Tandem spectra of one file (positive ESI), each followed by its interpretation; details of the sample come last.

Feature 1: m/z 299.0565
271.061 = 999 [C15H11O5+ loss of CO]; 272.065 = 109; 256.038 = 86
Annotation: C16H11O6+; most likely C16H10O6 as [M+H]+. No structure assigned. Confidence 0.93. It comes off at 5.5 min.

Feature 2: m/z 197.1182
179.107 = 999 [C11H15O2+ loss of H2O]; 197.118 = 816 [C11H17O3+ precursor]; 135.118 = 454 [C10H15+ loss of CH2O3]; 107.086 = 371 [C8H11+ loss of C3H6O3]; 133.102 = 351; 161.097 = 264 [C11H13O+ loss of 2 H2O]; 93.071 = 117 [C7H9+ loss of C4H8O3]; 105.071 = 72 [C8H9+ loss of C3H8O3]; 91.055 = 71 [C7H7+ loss of C4H10O3]; 137.097 = 70 [C9H13O+ loss of C2H4O2]; 151.112 = 66 [C10H15O+ loss of CH2O2]; 180.111 = 65; 137.060 = 60 [C8H9O2+ loss of C3H8O]; 119.086 = 55 [C9H11+ loss of C2H6O3]; 95.050 = 53 [C6H7O+ loss of C5H10O2]; 109.066 = 47 [C7H9O+ loss of C4H8O2]; 121.066 = 46 [C8H9O+ loss of C3H8O2]; 109.102 = 44 [C8H13+ loss of C3H4O3]
Annotation: Loliolide, C11H16O3, [M+H]+, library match (level 2). SMILES CC1(C)CC(O)CC2(C)OC(=O)C=C12. Belongs to Benzofurans. It comes off at 5.5 min.

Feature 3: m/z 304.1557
182.118 = 999 [C10H16NO2+ loss of C7H6O2]; 304.156 = 645 [C17H22NO4+ precursor]; 82.066 = 151 [C5H8N+]; 105.035 = 88 [C7H5O+ loss of C10H17NO3]; 288.054 = 81; 183.121 = 78; 150.092 = 64 [C9H12NO+ loss of C8H10O3]; 230.187 = 55; 259.135 = 47 [C16H19O3+ loss of CH3NO]; 289.057 = 43; 287.132 = 42; 217.122 = 41; 157.102 = 41 [C12H13+ loss of C5H9NO4]; 91.055 = 35; 171.117 = 32; 185.097 = 31; 119.050 = 31; 213.128 = 31
Annotation: C17H22NO4+; most likely C17H21NO4 as [M+H]+. No structure assigned. Class: Benzene and substituted derivatives. Confidence 0.98. It comes off at 5.5 min.

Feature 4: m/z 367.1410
349.130 = 999 [C18H21O7+ loss of H2O]; 243.102 = 968 [C15H15O3+ loss of C3H8O5]; 349.166 = 910; 303.125 = 893 [C17H19O5+ loss of CH2O2 + H2O]; 321.136 = 822 [C17H21O6+ loss of CH2O2]; 215.107 = 821 [C14H15O2+ loss of C4H8O6]; 261.113 = 800 [C15H17O4+ loss of C3H6O4]; 173.097 = 773 [C12H13O+ loss of C6H10O7]; 145.102 = 743 [C11H13+]; 331.120 = 738 [C18H19O6+ loss of 2 H2O]; 95.050 = 716 [C6H7O+]; 159.081 = 698 [C11H11O+]; 93.071 = 676 [C7H9+]; 157.102 = 658 [C12H13+]; 81.071 = 639 [C6H9+]; 109.066 = 626 [C7H9O+]; 83.050 = 619 [C5H7O+]; 133.102 = 616
Annotation: C18H23O8+; most likely C18H22O8 as [M+H]+. No structure assigned. Confidence 0.95. It comes off at 5.5 min.

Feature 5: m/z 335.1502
335.151 = 999 [C18H23O6+ precursor]; 271.135 = 334 [C17H19O3+ loss of CH2O2 + H2O]; 229.124 = 333 [C15H17O2+ loss of C3H6O4]; 317.142 = 303 [C18H21O5+ loss of H2O]; 289.145 = 287 [C17H21O4+ loss of CH2O2]; 173.098 = 238 [C12H13O+ loss of C6H10O5]; 243.139 = 232 [C16H19O2+ loss of C2H4O4]; 318.137 = 232; 171.118 = 231 [C13H15+ loss of C5H8O6]; 157.102 = 225 [C12H13+ loss of C6H10O6]; 173.133 = 220 [C13H17+ loss of C5H6O6]; 275.131 = 220; 107.086 = 218 [C8H11+]; 164.071 = 217; 303.134 = 212; 201.093 = 212 [C13H13O2+ loss of C5H10O4]; 81.071 = 210 [C6H9+]; 299.129 = 202 [C18H19O4+ loss of 2 H2O]
Annotation: C18H23O6+; most likely C18H22O6 as [M+H]+. No structure assigned. Confidence 0.88. It comes off at 5.5 min.

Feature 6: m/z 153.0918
135.081 = 999; 93.071 = 932 [C7H9+ loss of C2H4O2]; 107.086 = 711 [C8H11+ loss of CH2O2]; 153.092 = 654 [C9H13O2+ precursor]; 95.050 = 389 [C6H7O+ loss of C3H6O]; 111.081 = 313 [C7H11O+ loss of C2H2O]; 79.055 = 226 [C6H7+ loss of C3H6O2]; 83.087 = 125 [C6H11+ loss of C3H2O2]; 67.055 = 86 [C5H7+ loss of C4H6O2]; 91.055 = 80 [C7H7+ loss of C2H6O2]; 136.084 = 74; 55.019 = 74 [C3H3O+ loss of C6H10O]; 83.050 = 74 [C5H7O+ loss of C4H6O]; 117.071 = 69 [C9H9+ loss of 2 H2O]; 109.066 = 66 [C7H9O+ loss of C2H4O]; 71.050 = 59 [C4H7O+ loss of C5H6O]; 94.074 = 56; 125.097 = 55 [C8H13O+ loss of CO]
Annotation: The ion is C9H13O2+. Confidence 0.99. It comes off at 5.5 min.

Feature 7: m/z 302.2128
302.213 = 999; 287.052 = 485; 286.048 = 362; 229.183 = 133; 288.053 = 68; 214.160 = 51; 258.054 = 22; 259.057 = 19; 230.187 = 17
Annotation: Unassigned. It comes off at 5.5 min.

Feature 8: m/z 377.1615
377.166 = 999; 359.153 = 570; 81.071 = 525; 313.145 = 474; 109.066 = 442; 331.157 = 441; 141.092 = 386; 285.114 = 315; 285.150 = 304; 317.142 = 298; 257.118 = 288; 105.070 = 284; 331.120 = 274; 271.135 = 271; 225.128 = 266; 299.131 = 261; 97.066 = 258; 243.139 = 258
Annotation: Unknown. It comes off at 5.5 min.

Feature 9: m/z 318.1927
114.092 = 999 [C6H12NO+]; 101.061 = 473 [C5H9O2+]; 200.129 = 138 [C10H18NO3+ loss of C5H10O3]; 300.182 = 120 [C15H26NO5+ loss of H2O]; 59.050 = 88 [C3H7O+]; 96.082 = 63 [C6H10N+]; 232.155 = 42 [C11H22NO4+ loss of C4H6O2]; 115.096 = 40; 79.055 = 32; 273.114 = 32
Annotation: C15H28NO6+; most likely C15H27NO6 as [M+H]+. No structure assigned. Class: Fatty Acyls. Confidence 0.96. It comes off at 5.5 min.

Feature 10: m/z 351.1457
351.147 = 999 [C18H23O7+ precursor]; 305.141 = 619 [C17H21O5+ loss of CH2O2]; 259.134 = 617 [C16H19O3+ loss of C2H4O4]; 287.130 = 612 [C17H19O4+ loss of CH2O2 + H2O]; 333.137 = 609 [C18H21O6+ loss of H2O]; 245.118 = 497 [C15H17O3+ loss of C3H6O4]; 231.103 = 448 [C14H15O3+ loss of C4H8O4]; 315.125 = 405 [C18H19O5+ loss of 2 H2O]; 217.123 = 383 [C14H17O2+ loss of C4H6O5]; 227.109 = 370 [C15H15O2+ loss of C3H8O5]; 203.107 = 366 [C13H15O2+ loss of C5H8O5]; 241.124 = 361 [C16H17O2+ loss of C2H6O5]; 199.112 = 359 [C14H15O+ loss of C4H8O6]; 273.115 = 359 [C16H17O4+ loss of C2H6O3]; 83.050 = 357 [C5H7O+]; 107.086 = 345 [C8H11+]; 157.102 = 344 [C12H13+ loss of C6H10O7]; 145.102 = 332 [C11H13+]
Annotation: C18H23O7+; most likely C18H22O7 as [M+H]+. No structure assigned. Confidence 0.93. It comes off at 5.6 min.

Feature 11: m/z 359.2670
359.268 = 999 [C17H35N4O4+ precursor]; 210.161 = 160 [C11H20N3O+ loss of C6H15NO3]; 341.256 = 98 [C17H33N4O3+ loss of H2O]; 100.113 = 92 [C6H14N+]; 114.067 = 90 [C4H8N3O+]; 84.057 = 61 [C3H6N3+]; 146.073 = 41; 107.086 = 41 [C8H11+]; 341.142 = 39; 313.146 = 35; 95.086 = 35 [C7H11+]; 255.182 = 32; 256.228 = 30 [C15H30NO2+ loss of C2H5N3O2]; 81.071 = 30 [C6H9+]; 209.177 = 29 [C11H21N4+ loss of C6H14O4]; 135.081 = 28; 161.097 = 28 [C11H13O+ loss of C6H22N4O3]; 245.198 = 27 [C11H25N4O2+ loss of C6H10O2]
Annotation: Best ion formula, uncertain: C17H35N4O4+. Confidence 0.64. It comes off at 5.6 min.

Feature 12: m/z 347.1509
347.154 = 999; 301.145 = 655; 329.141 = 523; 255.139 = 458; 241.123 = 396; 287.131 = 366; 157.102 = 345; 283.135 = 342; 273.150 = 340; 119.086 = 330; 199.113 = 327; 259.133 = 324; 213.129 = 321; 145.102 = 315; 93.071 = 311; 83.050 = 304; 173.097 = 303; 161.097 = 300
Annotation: No confident match or formula. It comes off at 5.6 min.

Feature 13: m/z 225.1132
225.113 = 999 [C12H17O4+ precursor]; 179.107 = 387 [C11H15O2+ loss of CH2O2]; 207.102 = 367 [C12H15O3+ loss of H2O]; 93.071 = 300 [C7H9+ loss of C5H8O4]; 165.055 = 283 [C9H9O3+ loss of C3H8O]; 123.081 = 250; 165.092 = 235 [C10H13O2+ loss of C2H4O2]; 123.045 = 222 [C7H7O2+ loss of C5H10O2]; 161.097 = 216 [C11H13O+ loss of CH2O2 + H2O]; 137.097 = 173 [C9H13O+ loss of C3H4O3]; 121.066 = 163 [C8H9O+ loss of C4H8O3]; 95.050 = 161 [C6H7O+ loss of C6H10O3]; 95.086 = 140 [C7H11+ loss of C5H6O4]; 109.066 = 137 [C7H9O+ loss of C5H8O3]; 207.186 = 136; 119.086 = 134 [C9H11+ loss of C3H6O4]; 107.086 = 130 [C8H11+ loss of C4H6O4]; 139.076 = 117 [C8H11O2+ loss of C4H6O2]
Annotation: The ion is C12H17O4+. Confidence 1.00. It comes off at 5.7 min.

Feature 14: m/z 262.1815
262.181 = 999 [C16H24NO2+ precursor]; 58.066 = 244; 249.088 = 88; 203.107 = 86 [C13H15O2+ loss of C3H9N]; 189.091 = 75; 217.123 = 71 [C14H17O2+ loss of C2H7N]; 57.071 = 62 [C4H9+]; 245.116 = 56; 161.097 = 54 [C11H13O+ loss of C5H11NO]; 175.113 = 51 [C12H15O+ loss of C4H9NO]; 157.102 = 50 [C12H13+ loss of C4H11NO2]; 145.102 = 47 [C11H13+ loss of C5H11NO2]; 171.117 = 42 [C13H15+ loss of C3H9NO2]; 91.055 = 41 [C7H7+ loss of C9H17NO2]; 143.086 = 41 [C11H11+ loss of C5H13NO2]; 119.086 = 38 [C9H11+ loss of C7H13NO2]; 203.070 = 38; 220.074 = 38
Annotation: The ion is C16H24NO2+. Confidence 0.97. It comes off at 5.7 min.

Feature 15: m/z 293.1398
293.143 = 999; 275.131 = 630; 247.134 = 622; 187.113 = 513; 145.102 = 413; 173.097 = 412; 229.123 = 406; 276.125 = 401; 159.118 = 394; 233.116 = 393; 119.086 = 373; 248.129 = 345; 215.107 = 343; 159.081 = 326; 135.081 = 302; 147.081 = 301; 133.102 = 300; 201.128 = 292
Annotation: Not annotated. It comes off at 5.7 min.

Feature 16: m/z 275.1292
229.123 = 999 [C15H17O2+ loss of CH2O2]; 187.112 = 780 [C13H15O+ loss of C3H4O3]; 215.107 = 698 [C14H15O2+ loss of C2H4O2]; 183.118 = 549 [C14H15+ loss of C2H4O4]; 201.092 = 520 [C13H13O2+ loss of C3H6O2]; 201.128 = 510 [C14H17O+ loss of C2H2O3]; 145.102 = 505 [C11H13+ loss of C5H6O4]; 173.097 = 503 [C12H13O+ loss of C4H6O3]; 110.061 = 502; 257.121 = 482; 159.118 = 481 [C12H15+ loss of C4H4O4]; 157.102 = 452 [C12H13+ loss of C4H6O4]; 119.086 = 443 [C9H11+ loss of C7H8O4]; 230.117 = 439; 258.113 = 428; 131.086 = 423 [C10H11+ loss of C6H8O4]; 171.118 = 421 [C13H15+ loss of C3H4O4]; 206.155 = 406
Annotation: The ion is C16H19O4+. Confidence 1.00. Co-elutes with scan 15, which gives this ion as a fragment: possibly formed in the source. It comes off at 5.7 min.

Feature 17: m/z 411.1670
393.156 = 999 [C20H25O8+ loss of H2O]; 109.066 = 911 [C7H9O+]; 347.150 = 649 [C19H23O6+ loss of CH2O2 + H2O]; 83.050 = 637 [C5H7O+]; 333.134 = 622 [C18H21O6+ loss of C2H6O3]; 119.086 = 608 [C9H11+]; 375.143 = 604; 329.140 = 599 [C19H21O5+ loss of CH6O4]; 241.124 = 563 [C16H17O2+ loss of C4H10O7]; 123.081 = 552; 133.102 = 549; 287.130 = 548 [C17H19O4+ loss of C3H8O5]; 95.050 = 535 [C6H7O+]; 93.071 = 527 [C7H9+]; 315.124 = 522 [C18H19O5+ loss of C2H8O4]; 273.114 = 506 [C16H17O4+ loss of C4H10O5]; 203.108 = 500 [C13H15O2+]; 95.087 = 499 [C7H11+]
Annotation: C20H27O9+; most likely C20H26O9 as [M+H]+. No structure assigned. Confidence 0.97. It comes off at 5.8 min.

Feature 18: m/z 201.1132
137.060 = 999 [C8H9O2+ loss of C2H8O2]; 109.066 = 468 [C7H9O+ loss of C3H8O3]; 137.097 = 359 [C9H13O+ loss of CH2O2 + H2O]; 119.086 = 330 [C9H11+ loss of CH6O4]; 81.071 = 215 [C6H9+ loss of C4H8O4]; 95.087 = 150 [C7H11+ loss of C3H6O4]; 201.112 = 139 [C10H17O4+ precursor]; 173.097 = 135; 109.102 = 135 [C8H13+ loss of C2H4O4]; 114.092 = 113; 145.102 = 101; 93.071 = 99 [C7H9+ loss of C3H8O4]; 91.055 = 97 [C7H7+ loss of C3H10O4]; 67.055 = 80 [C5H7+ loss of C5H10O4]; 138.064 = 69; 159.118 = 66; 155.086 = 63; 159.081 = 62
Annotation: The ion is C10H17O4+. Confidence 1.00. It comes off at 5.8 min.

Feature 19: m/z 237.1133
177.092 = 999 [C11H13O2+ loss of C2H4O2]; 237.113 = 662 [C13H17O4+ precursor]; 163.076 = 619 [C10H11O2+ loss of C3H6O2]; 191.108 = 565 [C12H15O2+ loss of CH2O2]; 149.097 = 536 [C10H13O+ loss of C3H4O3]; 219.101 = 403; 135.081 = 381; 205.086 = 363 [C12H13O3+ loss of CH4O]; 107.087 = 308 [C8H11+ loss of C5H6O4]; 131.086 = 295 [C10H11+ loss of C3H6O4]; 121.102 = 287; 159.081 = 280 [C11H11O+ loss of C2H6O3]; 121.066 = 276 [C8H9O+ loss of C5H8O3]; 109.066 = 267 [C7H9O+ loss of C6H8O3]; 93.071 = 241 [C7H9+ loss of C6H8O4]; 163.113 = 238 [C11H15O+ loss of C2H2O3]; 173.097 = 226 [C12H13O+ loss of CH2O2 + H2O]; 220.134 = 224
Annotation: The ion is C13H17O4+. Confidence 1.00. It comes off at 5.8 min.

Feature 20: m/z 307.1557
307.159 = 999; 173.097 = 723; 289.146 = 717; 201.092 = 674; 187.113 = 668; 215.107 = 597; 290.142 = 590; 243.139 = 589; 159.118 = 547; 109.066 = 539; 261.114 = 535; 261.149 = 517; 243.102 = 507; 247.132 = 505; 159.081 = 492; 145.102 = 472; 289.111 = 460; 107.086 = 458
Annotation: No annotation. It comes off at 5.8 min.

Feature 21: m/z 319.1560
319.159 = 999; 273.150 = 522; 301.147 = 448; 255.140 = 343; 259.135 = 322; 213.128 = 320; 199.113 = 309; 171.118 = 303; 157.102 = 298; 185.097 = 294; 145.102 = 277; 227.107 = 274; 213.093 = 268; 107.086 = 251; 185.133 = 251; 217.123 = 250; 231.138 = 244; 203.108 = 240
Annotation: Unassigned. It comes off at 5.9 min.

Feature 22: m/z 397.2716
397.272 = 999 [C21H37N2O5+ precursor]; 279.244 = 406 [C17H31N2O+ loss of C4H6O4]; 379.261 = 235 [C21H35N2O4+ loss of H2O]; 297.255 = 155 [C17H33N2O2+ loss of C4H4O3]; 379.136 = 48; 280.247 = 43; 107.086 = 43 [C8H11+]; 105.071 = 42 [C8H9+]; 93.071 = 42 [C7H9+]; 380.260 = 42; 98.098 = 42 [C6H12N+]; 203.108 = 42 [C13H15O2+ loss of C8H22N2O3]; 363.142 = 40; 109.066 = 37 [C7H9O+]; 189.092 = 36 [C12H13O2+]; 83.050 = 36 [C5H7O+]; 215.108 = 36 [C14H15O2+ loss of C7H22N2O3]; 361.124 = 36
Annotation: Best ion formula, uncertain: C21H37N2O5+. Confidence 0.54. It comes off at 5.9 min.

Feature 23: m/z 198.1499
198.150 = 999 [C11H20NO2+ precursor]; 91.055 = 969 [C7H7+ loss of C4H13NO2]; 135.118 = 670 [C10H15+ loss of CH5NO2]; 152.144 = 508 [C10H18N+ loss of CH2O2]; 69.071 = 477 [C5H9+ loss of C6H11NO2]; 107.086 = 312 [C8H11+ loss of C3H9NO2]; 153.128 = 310 [C10H17O+ loss of CH3NO]; 93.071 = 299 [C7H9+ loss of C4H11NO2]; 97.066 = 236 [C6H9O+ loss of C5H11NO]; 180.139 = 235 [C11H18NO+ loss of H2O]; 81.071 = 203 [C6H9+ loss of C5H11NO2]; 139.076 = 197 [C8H11O2+ loss of C3H9N]; 170.155 = 175 [C10H20NO+ loss of CO]; 95.087 = 171 [C7H11+ loss of C4H9NO2]; 67.055 = 165 [C5H7+ loss of C6H13NO2]; 111.081 = 160 [C7H11O+ loss of C4H9NO]; 109.102 = 151 [C8H13+ loss of C3H7NO2]; 79.055 = 143 [C6H7+ loss of C5H13NO2]
Annotation: The ion is C11H20NO2+. Confidence 0.96. It comes off at 5.9 min.

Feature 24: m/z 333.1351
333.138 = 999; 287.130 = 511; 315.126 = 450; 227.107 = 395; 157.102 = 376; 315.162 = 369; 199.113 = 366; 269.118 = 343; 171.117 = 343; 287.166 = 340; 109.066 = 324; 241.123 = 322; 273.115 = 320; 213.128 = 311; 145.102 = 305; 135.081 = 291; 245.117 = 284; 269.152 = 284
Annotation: Not annotated. It comes off at 5.9 min.

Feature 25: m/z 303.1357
257.130 = 999 [C15H17N2O2+ loss of CH2O2]; 285.124 = 408 [C16H17N2O3+ loss of H2O]; 303.131 = 232; 229.134 = 129 [C14H17N2O+ loss of C2H2O3]; 258.135 = 105; 243.113 = 101; 247.097 = 95 [C14H15O4+ loss of C2H4N2]; 182.119 = 86 [C10H16NO2+ loss of C6H3NO2]; 243.140 = 76; 285.152 = 76; 257.155 = 76; 135.081 = 64; 81.071 = 60 [C6H9+]; 197.097 = 59 [C14H13O+ loss of C2H6N2O3]; 187.112 = 58 [C13H15O+ loss of C3H4N2O3]; 157.102 = 56 [C12H13+ loss of C4H6N2O4]; 183.118 = 56 [C14H15+ loss of C2H4N2O4]; 95.087 = 56 [C7H11+]
Annotation: The ion is C16H19N2O4+. Confidence 1.00. It comes off at 5.9 min.

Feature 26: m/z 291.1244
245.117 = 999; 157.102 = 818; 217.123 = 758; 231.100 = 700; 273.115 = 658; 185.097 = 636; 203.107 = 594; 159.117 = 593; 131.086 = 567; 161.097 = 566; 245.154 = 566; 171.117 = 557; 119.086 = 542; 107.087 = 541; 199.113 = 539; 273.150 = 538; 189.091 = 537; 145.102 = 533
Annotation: No annotation. It comes off at 5.9 min.

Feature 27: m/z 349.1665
287.129 = 999 [C17H19O4+ loss of C2H6O2]; 333.135 = 959 [C18H21O6+ loss of CH4]; 305.140 = 894 [C17H21O5+ loss of C2H4O]; 259.133 = 812 [C16H19O3+ loss of C3H6O3]; 245.118 = 765 [C15H17O3+ loss of C4H8O3]; 273.114 = 754 [C16H17O4+ loss of C3H8O2]; 315.124 = 674 [C18H19O5+ loss of CH6O]; 227.108 = 663 [C15H15O2+ loss of C4H10O4]; 217.123 = 660 [C14H17O2+ loss of C5H8O4]; 123.081 = 620; 203.108 = 612 [C13H15O2+ loss of C6H10O4]; 333.172 = 609; 107.086 = 603 [C8H11+]; 119.087 = 590 [C9H11+]; 109.066 = 582 [C7H9O+]; 145.102 = 582 [C11H13+]; 241.124 = 579 [C16H17O2+ loss of C3H8O4]; 189.091 = 575 [C12H13O2+ loss of C7H12O4]
Annotation: The ion is C19H25O6+. Confidence 0.98. It comes off at 5.9 min.

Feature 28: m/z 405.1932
173.133 = 999 [C13H17+]; 387.141 = 830; 359.146 = 803; 95.087 = 798 [C7H11+]; 105.071 = 776 [C8H9+]; 93.071 = 755 [C7H9+]; 107.087 = 746 [C8H11+]; 109.066 = 730 [C7H9O+]; 341.141 = 727 [C20H21O5+ loss of C2H8O2]; 131.086 = 708 [C10H11+]; 145.102 = 706 [C11H13+]; 119.086 = 702 [C9H11+]; 281.119 = 667; 253.126 = 654; 83.050 = 643 [C5H7O+]; 95.051 = 633 [C6H7O+]; 313.146 = 629 [C19H21O4+ loss of C3H8O3]; 299.132 = 618
Annotation: C22H29O7+; most likely C22H28O7 as [M+H]+. No structure assigned. Confidence 0.93. It comes off at 5.9 min.
Candidates for C22H28O7 [M+H]+, with the chance of each: C=C(C)C1CCC(O)CC2=CC(C)(OC2=O)C(OC)c2cc(C(=O)OC)c(o2)C1 (0.42); CCOC1(C2=CC(=O)OC2O)CC2(C)C(C)CC3OC(=O)C4=CCCC2(O1)C43C (0.08); CCOC1C2(C(C)(C)O)OC2C2OC23C2(C)CCC4=C(COC4=O)C2CC2OC213 (0.06); C=C(C)C1CCC2=CC(CC3(C)CC(=O)C(O3)C(C(=O)OCC)C(=O)C1)OC2=O (0.05); CCOC1C2(C(C)C)OC2C2OC23C12OC2CC1(O)C2=C(CCC13C)C(=O)OC2 (0.05); not listed (0.34)

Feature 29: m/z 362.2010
298.203 = 999 [C16H28NO4+ loss of CH4OS]; 362.200 = 173 [C17H32NO5S+ precursor]; 110.061 = 166 [C6H8NO+]; 118.051 = 133 [C4H8NO3+]; 299.206 = 112; 280.192 = 96 [C16H26NO3+ loss of CH6O2S]; 192.069 = 95 [C7H14NO3S+ loss of C10H18O2]; 210.081 = 74 [C7H16NO4S+ loss of C10H16O]; 100.040 = 73 [C4H6NO2+]; 344.190 = 73 [C17H30NO4S+ loss of H2O]; 317.140 = 56; 105.071 = 53 [C8H9+]; 345.136 = 53; 107.087 = 47 [C8H11+]; 128.071 = 47 [C6H10NO2+]; 119.086 = 44 [C9H11+]; 229.122 = 43; 133.102 = 43
Annotation: Best formula C17H31NO5S as [M+H]+; not identified further. It comes off at 6.0 min.

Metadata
Listed for the study as a whole: Synechococcus, environmental samples
Mass spectrometer: Q Exactive
Sample metadata: method: Pos mode, MS2
Study: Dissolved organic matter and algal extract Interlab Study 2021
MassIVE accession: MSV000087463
